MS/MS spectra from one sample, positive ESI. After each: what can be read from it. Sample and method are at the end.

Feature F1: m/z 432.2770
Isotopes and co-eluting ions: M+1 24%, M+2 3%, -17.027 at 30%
m/z 45.032   18 [C2H5O+]; 89.060   100 [C4H9O2+]; 119.080   7; 133.088   78; 177.114   21; 415.258   11
Interpretation: The ion is C18H42NO10+. Confidence 1.00. It comes off at 45 s.

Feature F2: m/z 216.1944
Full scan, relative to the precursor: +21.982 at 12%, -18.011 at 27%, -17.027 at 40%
m/z 57.071   50 [C4H9+]; 76.075   50 [C3H10NO+]; 84.084   50; 86.058   25; 116.096   25; 116.107   100 [C6H14NO+]; 116.119   25
Interpretation: C12H26NO2+; most likely C12H25NO2 as [M+H]+. No structure assigned. Confidence 0.94. It comes off at 52 s.
Candidates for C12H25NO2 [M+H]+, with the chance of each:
- 1-(2-methoxyethyl)-2,2,6,6-tetramethylpiperidin-4-ol, COCCN1C(C)(C)CC(O)CC1(C)C: 0.40
- not listed: 0.60

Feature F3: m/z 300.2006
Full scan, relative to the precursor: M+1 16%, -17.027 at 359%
m/z 45.032   67 [C2H5O+]; 89.059   100 [C4H9O2+ (*CCOCCO)]; 133.084   19 [C6H13O3+ (*CCOCCOCCO)]
Interpretation: Best structure, with high confidence: Hexaethylene glycol, OCCOCCOCCOCCOCCOCCO (C12H26O7, [M+NH4]+). Confidence 0.91. It comes off at 68 s.
Candidates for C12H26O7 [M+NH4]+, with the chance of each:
- Hexaethylene glycol, OCCOCCOCCOCCOCCOCCO: 0.91
- not listed: 0.09

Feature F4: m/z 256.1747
m/z 45.034   93 [C2H5O+]; 89.059   100 [C4H9O2+]; 133.086   17 [C6H13O3+]
Interpretation: C10H26NO6+; most likely C10H22O6 as [M+NH4]+. No structure assigned. Confidence 0.95. It comes off at 64 s.
Candidates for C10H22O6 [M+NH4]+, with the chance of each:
- pentaethylene glycol, OCCOCCOCCOCCOCCO: 0.16
- not listed: 0.84

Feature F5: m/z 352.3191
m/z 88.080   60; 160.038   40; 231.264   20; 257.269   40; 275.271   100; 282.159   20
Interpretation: The ion is C20H43NNaO2+. This ion alone may not settle the call. Confidence 0.98. It comes off at 69 s.

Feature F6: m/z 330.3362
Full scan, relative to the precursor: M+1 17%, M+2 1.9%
m/z 57.069   2 [C4H9+]; 70.066   2; 71.086   1 [C5H11+]; 85.100   1 [C6H13+]; 88.076   5; 102.088   2; 106.084   4; 286.307   1; 312.326   7 [C20H42NO+ loss of H2O]; 330.337   100 [C20H44NO2+ precursor]
Interpretation: The ion is C20H44NO2+. Confidence 1.00. It comes off at 68 s.

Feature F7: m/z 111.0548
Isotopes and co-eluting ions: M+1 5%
m/z 54.034   8 [C3H4N+ loss of C2H3NO]; 55.043   6; 56.050   6 [C3H6N+ loss of C2HNO]; 81.044   48 [C4H5N2+ loss of CH2O]; 82.052   100; 83.060   23 [C4H7N2+ loss of CO]
Interpretation: C5H7N2O+; most likely C5H6N2O as [M+H]+. No structure assigned. Confidence 1.00. It comes off at 63 s.
Candidates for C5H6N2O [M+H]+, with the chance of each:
- Imidazole-4-acetaldehyde, O=CCc1c[nH]cn1: 0.56
- not listed: 0.44

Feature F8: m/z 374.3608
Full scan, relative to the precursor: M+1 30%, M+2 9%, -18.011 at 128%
m/z 88.077   5; 102.091   3 [C5H12NO+]; 312.326   63 [C20H42NO+ loss of C2H6O2]; 356.363   7; 374.360   100 [C22H48NO3+ precursor]
Interpretation: C22H48NO3+; most likely C22H47NO3 as [M+H]+. No structure assigned. Confidence 0.92. It comes off at 71 s.
Candidates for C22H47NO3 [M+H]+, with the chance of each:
- 2-[hexadecyl-[2-(2-hydroxyethoxy)ethyl]amino]ethanol, CCCCCCCCCCCCCCCCN(CCO)CCOCCO: 0.41
- not listed: 0.59

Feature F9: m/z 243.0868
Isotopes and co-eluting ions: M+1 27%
m/z 70.062   4; 145.073   4; 157.061   4; 170.073   13; 172.089   73; 198.065   100 [C11H8N3O+ loss of CH3NO]; 200.089   12; 243.085   42 [C12H11N4O2+ precursor]
Interpretation: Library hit: lumichrome; C12H10N4O2; [M+H]+; Cc1cc2nc3[nH]c(=O)[nH]c(=O)c3nc2cc1C. It comes off at 57 s.

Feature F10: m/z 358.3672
m/z 57.070   1 [C4H9+]; 70.066   2 [C4H8N+]; 88.076   4 [C4H10NO+]; 102.092   1 [C5H12NO+]; 106.085   3 [C4H12NO2+]; 314.348   1; 340.355   6 [C22H46NO+ loss of H2O]; 358.366   100 [C22H48NO2+ precursor]
Interpretation: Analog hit: Lauryldiethanolamine | CCCCCCCCCCCCN(CCO)CCO | [M+H]+ | delta +84.0939 | +C6H12. 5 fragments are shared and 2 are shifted. Formula C22H47NO2, [M+H]+. Treat the relationship as a lead only. It comes off at 66 s.

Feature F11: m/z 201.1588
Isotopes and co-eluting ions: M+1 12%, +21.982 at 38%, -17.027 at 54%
m/z 43.018   14 [C2H3O+]; 55.056   41; 57.069   20 [C4H9+]; 67.055   27 [C5H7+]; 69.070   94 [C5H9+]; 72.080   17 [C4H10N+]; 79.054   44 [C6H7+]; 81.071   31 [C6H9+]; 83.052   13; 86.061   15 [C4H8NO+]; 93.068   73; 95.087   35 [C7H11+]; 97.062   18; 97.103   45; 100.078   12; 121.100   100 [C9H13+ loss of CH8N2O2]; 138.127   26 [C9H16N+ loss of CH5NO2]; 139.110   36 [C9H15O+ loss of CH6N2O]
Interpretation: C10H21N2O2+; most likely C10H20N2O2 as [M+H]+. No structure assigned. Class: Fatty Acyls. Confidence 0.93. It comes off at 63 s.
Candidates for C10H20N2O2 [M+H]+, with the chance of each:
- decanediamide, NC(=O)CCCCCCCCC(N)=O: 0.48
- not listed: 0.52

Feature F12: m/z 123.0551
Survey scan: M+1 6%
m/z 53.039   17 [C4H5+ loss of C2H2N2O]; 78.033   44 [C5H4N+ loss of CH3NO]; 80.049   100 [C5H6N+ loss of HNCO]; 123.055   14 [C6H7N2O+ precursor]
Interpretation: Neutral formula C6H6N2O ([M+H]+); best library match Nicotinamide, SMILES c1ncccc1C(N)=O. It comes off at 59 s.

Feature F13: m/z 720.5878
m/z 184.072   100 [C5H15NO4P+]; 185.078   6; 186.066   4; 579.518   10; 579.551   8
Interpretation: Level 3: PC O-32:0 | C40H82NO7P | [M+H]+. It comes off at 63 s.

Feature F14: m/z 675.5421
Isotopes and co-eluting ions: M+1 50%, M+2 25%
m/z 184.072   100 [C5H15NO4P+]; 657.521   4; 675.540   11 [C37H76N2O6P+ precursor]
Interpretation: Lipid: SM 32:1;O2 (C37H75N2O6P, [M+H]+). It comes off at 40 s.

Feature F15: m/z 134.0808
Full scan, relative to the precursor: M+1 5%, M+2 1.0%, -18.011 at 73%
m/z 56.049   100 [C3H6N+ loss of C2H6O3]; 57.033   18 [C3H5O+ loss of C2H7NO2]; 60.044   5 [C2H6NO+ loss of C3H6O2]; 74.059   28 [C3H8NO+ loss of C2H4O2]
Interpretation: C5H12NO3+; most likely C5H11NO3 as [M+H]+. No structure assigned. Class: Carboxylic acids and derivatives. Confidence 0.99. It comes off at 50 s.
Candidates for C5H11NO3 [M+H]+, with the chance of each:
- methyl (2S,3S)-2-amino-3-hydroxybutanoate, COC(=O)C(N)C(C)O: 0.19
- N-(1,1-dihydroxypropan-2-yl)acetamide, CC(=O)NC(C)C(O)O: 0.15
- not listed: 0.66

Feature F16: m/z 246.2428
m/z 41.038   5 [C3H5+]; 42.034   3; 43.054   14 [C3H7+]; 44.049   5; 57.070   20 [C4H9+]; 70.065   29; 71.086   5 [C5H11+]; 85.100   3 [C6H13+]; 88.075   49; 102.092   15; 106.085   28; 184.206   2 [C12H26N+ loss of C2H6O2]; 202.220   3; 228.233   19 [C14H30NO+ loss of H2O]; 246.244   100 [C14H32NO2+ precursor]
Interpretation: The ion is C14H32NO2+. Possibly formed in the source. Confidence 1.00. It comes off at 83 s.

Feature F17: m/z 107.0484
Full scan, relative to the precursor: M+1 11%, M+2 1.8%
m/z 51.022   20 [C4H3+ loss of C3H4O]; 55.016   9 [C3H3O+ loss of C4H4]; 77.039   100 [C6H5+ loss of CH2O]; 79.055   5 [C6H7+ loss of CO]; 107.050   17 [C7H7O+ precursor]
Interpretation: The ion is C7H7O+. Confidence 1.00. It comes off at 45 s.

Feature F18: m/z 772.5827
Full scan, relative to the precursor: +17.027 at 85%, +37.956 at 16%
m/z 124.992   5; 184.072   100 [C5H15NO4P+]; 631.534   5 [C40H71O5+]; 631.562   10 [C41H75O4+]; 631.608   5; 713.388   5; 713.444   5; 772.585   96 [C43H83NO8P+ precursor]
Interpretation: Ion formula probably C43H83NO8P+. Confidence 0.86. It comes off at 42 s.

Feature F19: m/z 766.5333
m/z 184.069   40; 339.288   30 [C21H39O3+]; 607.430   10 [C32H64O8P+]; 624.502   10; 625.527   100 [C38H74O4P+]; 663.485   20; 723.478   10
Interpretation: The ion is C43H77NO8P+. Class: Glycerophospholipids. Confidence 1.00. It comes off at 41 s.

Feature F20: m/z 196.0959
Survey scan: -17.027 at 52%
m/z 91.054   100 [C7H7+ benzyl/tropylium]; 107.048   5 [C7H7O+ hydroxybenzyl]; 119.048   47 [C8H7O+ loss of C2H7NO2]; 136.073   56; 137.063   46
Interpretation: [M+H]+, C10H13NO3, COC(=O)C(N)Cc1ccc(O)cc1, Tyrosine methyl ester [level 2]. It comes off at 46 s.

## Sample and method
Organism: Homo sapiens
Mass spectrometer: ABI Sciex 6600 TripleTOF
Material: Cultured cells
Strain: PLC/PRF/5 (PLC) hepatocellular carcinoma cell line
Genotype: wild type
This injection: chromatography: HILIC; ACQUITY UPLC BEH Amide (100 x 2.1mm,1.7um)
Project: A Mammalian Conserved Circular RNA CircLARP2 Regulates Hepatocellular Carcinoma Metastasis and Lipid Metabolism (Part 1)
